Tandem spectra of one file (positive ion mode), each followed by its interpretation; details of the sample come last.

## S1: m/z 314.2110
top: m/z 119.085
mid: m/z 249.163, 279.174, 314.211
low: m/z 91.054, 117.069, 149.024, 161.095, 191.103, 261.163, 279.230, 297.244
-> Likely formula C20H24O2 ([M+NH4]+, ion C20H28NO2+). Estimated probability 0.79. tR 1.3 min.
Fragment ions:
  314.211 C20H28NO2+ precursor
  279.174 C20H23O+
  261.163 C20H21+
  249.163 C19H21+
  119.085 C9H11+
  91.054 C7H7+

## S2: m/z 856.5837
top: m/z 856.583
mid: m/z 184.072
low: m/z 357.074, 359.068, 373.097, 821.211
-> Lipid: PC 42:9 (C50H82NO8P, [M+H]+). Sum composition; the individual chains are not resolved. tR 6.2 min.
Fragment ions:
  856.583 C50H83NO8P+ precursor
  373.097 C23H18O3P+
  184.072 C5H15NO4P+

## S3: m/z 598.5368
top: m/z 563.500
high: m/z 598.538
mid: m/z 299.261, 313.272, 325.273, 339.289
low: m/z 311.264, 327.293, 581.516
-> Lipid: DG 33:1 (C36H68O5, [M+NH4]+). Only the total of carbons and double bonds is known. tR 7.8 min.
Fragment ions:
  598.538 C36H72NO5+ precursor
  581.516 C36H69O5+
  563.500 C36H67O4+
  339.289 C21H39O3+
  325.273 C20H37O3+
  313.272 C19H37O3+
  299.261 C21H33N+•

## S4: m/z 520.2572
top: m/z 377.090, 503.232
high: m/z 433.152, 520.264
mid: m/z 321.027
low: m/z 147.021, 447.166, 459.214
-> Formula only (level 4): C28H39N3O4, [M+K]+. tR 2.6 min.
Fragment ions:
  503.232 C28H36KN2O4+
  433.152 C23H26KN2O4+
  377.090 C19H18KN2O4+
  321.027 C15H10KN2O4+
  147.021 C7H8KO+

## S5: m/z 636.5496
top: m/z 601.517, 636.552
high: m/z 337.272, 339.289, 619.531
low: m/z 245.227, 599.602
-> Likely formula C39H70O5 ([M+NH4]+, ion C39H74NO5+). Class: Glycerolipids. Estimated probability 0.92. tR 7.6 min.
Fragment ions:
  636.552 C39H74NO5+ precursor
  619.531 C39H71O5+
  601.517 C39H69O4+
  339.289 C21H39O3+
  337.272 C21H37O3+

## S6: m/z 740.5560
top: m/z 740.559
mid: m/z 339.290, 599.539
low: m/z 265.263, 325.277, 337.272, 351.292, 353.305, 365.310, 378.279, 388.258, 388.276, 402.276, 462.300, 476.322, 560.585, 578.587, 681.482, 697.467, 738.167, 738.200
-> [M+Na]+ of PC O-32:1, C40H80NO7P. This ion alone may not settle the call. Estimated probability 0.92. tR 7.2 min.
Fragment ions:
  740.559 C40H80NNaO7P+ precursor
  681.482 C37H71NaO7P+
  599.539 C38H72NaO3+
  578.587 C38H76NO2+
  378.279 C26H36NO+
  353.305 C22H41O3+
  351.292 C25H37N+•
  339.290 C21H39O3+

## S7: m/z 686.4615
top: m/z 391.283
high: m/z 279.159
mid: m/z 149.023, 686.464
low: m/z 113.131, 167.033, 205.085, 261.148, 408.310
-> The ion is C40H64NO8+. This ion alone may not settle the call. Estimated probability 0.91. tR 3.8 min.
Fragment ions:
  686.464 C40H64NO8+ precursor
  391.283 C24H39O4+
  279.159 C16H23O4+
  205.085 C12H13O3+
  167.033 C8H7O4+
  149.023 C8H5O3+

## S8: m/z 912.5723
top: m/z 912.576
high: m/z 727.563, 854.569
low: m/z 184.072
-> Likely formula C52H82NO10P ([M+H]+, ion C52H83NO10P+). Class: Glycerophospholipids. Estimated probability 0.92. tR 5.9 min.
Fragment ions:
  912.576 C52H83NO10P+ precursor
  854.569 C50H81NO8P+
  184.072 C5H15NO4P+

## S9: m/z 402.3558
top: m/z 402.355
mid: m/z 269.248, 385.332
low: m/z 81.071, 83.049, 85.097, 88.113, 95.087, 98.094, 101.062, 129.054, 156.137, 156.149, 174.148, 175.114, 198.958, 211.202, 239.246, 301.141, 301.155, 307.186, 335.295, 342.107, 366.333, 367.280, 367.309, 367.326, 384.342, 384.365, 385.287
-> The ion is C23H48NO4+. Estimated probability 0.91. tR 3.3 min.
Fragment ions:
  402.355 C23H48NO4+ precursor
  385.332 C23H45O4+
  335.295 C22H39O2+
  269.248 C17H33O2+
  174.148 C9H20NO2+
  129.054 C6H9O3+
  88.113 C5H14N+
  83.049 C5H7O+
  81.071 C6H9+

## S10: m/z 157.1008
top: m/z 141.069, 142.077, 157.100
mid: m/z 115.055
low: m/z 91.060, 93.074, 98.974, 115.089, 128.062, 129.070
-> The ion is C12H13+. Estimated probability 1.00. tR 1.5 min.
Fragment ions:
  157.100 C12H13+ precursor
  142.077 C11H10+•
  141.069 C11H9+
  129.070 C10H9+

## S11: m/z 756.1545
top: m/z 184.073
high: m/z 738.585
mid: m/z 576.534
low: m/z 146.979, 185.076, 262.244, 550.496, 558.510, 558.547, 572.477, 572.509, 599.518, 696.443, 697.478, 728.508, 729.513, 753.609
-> Unassigned. tR 6.4 min.

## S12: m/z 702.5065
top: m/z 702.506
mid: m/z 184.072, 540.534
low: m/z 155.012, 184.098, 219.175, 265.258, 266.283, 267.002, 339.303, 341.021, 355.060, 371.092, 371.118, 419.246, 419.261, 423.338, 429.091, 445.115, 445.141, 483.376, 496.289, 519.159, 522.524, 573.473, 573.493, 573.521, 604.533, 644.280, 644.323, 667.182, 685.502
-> [M+H]+ of PC 30:2, C38H72NO8P (rule-based lipid annotation). tR 5.1 min.
Fragment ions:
  702.506 C38H73NO8P+ precursor
  604.533 C38H70NO4+
  540.534 C34H70NO3+
  522.524 C34H68NO2+
  339.303 C25H39+
  219.175 C15H23O+
  184.098 C9H14NO3+
  184.072 C5H15NO4P+

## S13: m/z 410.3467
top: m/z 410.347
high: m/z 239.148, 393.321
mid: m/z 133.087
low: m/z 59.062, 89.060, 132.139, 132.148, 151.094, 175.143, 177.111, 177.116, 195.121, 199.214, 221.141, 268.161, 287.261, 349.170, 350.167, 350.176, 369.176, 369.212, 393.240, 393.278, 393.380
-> The ion is C21H48NO6+. Class: Organooxygen compounds. Estimated probability 0.99. tR 1.4 min.
Fragment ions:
  410.347 C21H48NO6+ precursor
  393.321 C21H45O6+
  239.148 C10H23O6+

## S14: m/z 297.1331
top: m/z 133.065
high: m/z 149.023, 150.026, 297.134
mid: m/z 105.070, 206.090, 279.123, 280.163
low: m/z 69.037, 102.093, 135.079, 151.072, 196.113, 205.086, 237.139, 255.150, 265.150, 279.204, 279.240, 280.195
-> Likely formula C15H20O6 ([M+H]+, ion C15H21O6+). Class: Benzene and substituted derivatives. Estimated probability 0.93. tR 0.6 min.
Fragment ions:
  297.134 C15H21O6+ precursor
  279.123 C15H19O5+
  205.086 C12H13O3+
  149.023 C8H5O3+
  133.065 C9H9O+
  105.070 C8H9+

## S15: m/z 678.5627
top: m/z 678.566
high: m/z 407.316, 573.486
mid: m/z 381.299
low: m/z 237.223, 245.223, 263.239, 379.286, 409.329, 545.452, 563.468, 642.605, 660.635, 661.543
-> [M+NH4]+ of TG 38:3, C41H72O6 (rule-based lipid annotation). tR 8.2 min.
Fragment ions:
  678.566 C41H76NO6+ precursor
  661.543 C41H73O6+
  573.486 C37H65O4+
  407.316 C25H43O4+
  381.299 C23H41O4+
  379.286 C23H39O4+

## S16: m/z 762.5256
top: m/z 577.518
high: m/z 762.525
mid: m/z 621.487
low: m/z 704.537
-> Likely formula C40H76NO10P ([M+H]+, ion C40H77NO10P+). Class: Glycerophospholipids. Estimated probability 0.99. tR 5.8 min.
Fragment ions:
  762.525 C40H77NO10P+ precursor
  577.518 C37H69O4+

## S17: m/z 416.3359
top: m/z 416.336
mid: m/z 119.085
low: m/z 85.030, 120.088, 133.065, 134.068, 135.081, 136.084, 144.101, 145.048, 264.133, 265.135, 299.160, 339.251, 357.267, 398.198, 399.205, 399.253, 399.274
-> Fragments are those of a acylcarnitine. Mass fits CAR 16:0;O, C23H45NO5, as [M+H]+. tR 1.2 min.
Fragment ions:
  416.336 C23H46NO5+ precursor
  339.251 C20H35O4+
  145.048 C6H9O4+
  144.101 C7H14NO2+
  135.081 C9H11O+
  133.065 C9H9O+
  119.085 C9H11+

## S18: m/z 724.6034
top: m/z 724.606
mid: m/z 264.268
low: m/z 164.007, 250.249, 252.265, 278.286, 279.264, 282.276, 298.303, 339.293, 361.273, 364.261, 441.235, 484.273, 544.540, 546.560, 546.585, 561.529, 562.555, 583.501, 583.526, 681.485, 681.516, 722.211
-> The ion is C43H82NO7+. Class: Sphingolipids. Estimated probability 0.93. tR 7.1 min.
Fragment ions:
  724.606 C43H82NO7+ precursor
  583.526 C36H71O5+
  562.555 C37H72NO2+
  561.529 C40H67N+•
  546.560 C37H72NO+
  364.261 C25H34NO+
  361.273 C23H37O3+
  264.268 C18H34N+

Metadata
Source: Mus musculus
Material: sciatic nerve
Treatment: control diet
Strain: C57BL/6
Time: 24 weeks of age
Study: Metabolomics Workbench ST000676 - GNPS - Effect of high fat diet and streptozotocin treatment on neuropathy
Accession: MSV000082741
